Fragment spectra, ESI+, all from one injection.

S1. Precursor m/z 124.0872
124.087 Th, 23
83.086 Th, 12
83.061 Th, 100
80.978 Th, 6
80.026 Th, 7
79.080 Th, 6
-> Composition C6H10N3+; not identified further. (p = 0.93). RT 5.0 min.
Peak assignments: 83.061: C4H7N2+ (loss of C2H3N); 124.087: C6H10N3+ precursor

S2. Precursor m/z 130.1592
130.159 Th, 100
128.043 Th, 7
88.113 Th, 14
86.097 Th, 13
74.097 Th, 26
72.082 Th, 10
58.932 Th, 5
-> Composition C8H20N+; not identified further. Class: Organonitrogen compounds. (p = 1.00). RT 5.2 min.
Peak assignments: 72.082: C4H10N+ (loss of C4H10); 74.097: C4H12N+ (loss of C4H8); 86.097: C5H12N+ (loss of C3H8); 88.113: C5H14N+ (loss of C3H6); 130.159: C8H20N+ precursor

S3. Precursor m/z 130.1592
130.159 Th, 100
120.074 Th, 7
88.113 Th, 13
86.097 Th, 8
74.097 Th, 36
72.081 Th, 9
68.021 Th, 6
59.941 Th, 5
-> Composition C8H20N+; not identified further. Class: Organonitrogen compounds. (p = 1.00). RT 5.5 min.
Peak assignments: 72.081: C4H10N+ (loss of C4H10); 74.097: C4H12N+ (loss of C4H8); 86.097: C5H12N+ (loss of C3H8); 88.113: C5H14N+ (loss of C3H6); 130.159: C8H20N+ precursor

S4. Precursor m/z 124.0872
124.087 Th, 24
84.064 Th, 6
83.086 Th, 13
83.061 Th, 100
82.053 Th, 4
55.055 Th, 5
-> Composition C6H10N3+; not identified further. (p = 0.99). RT 5.8 min.
Peak assignments: 55.055: C4H7+ (loss of C2H3N3); 83.061: C4H7N2+ (loss of C2H3N); 124.087: C6H10N3+ precursor

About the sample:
Instrument: Q Exactive
Study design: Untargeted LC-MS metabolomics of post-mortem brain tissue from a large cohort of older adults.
Run type: blank
Project: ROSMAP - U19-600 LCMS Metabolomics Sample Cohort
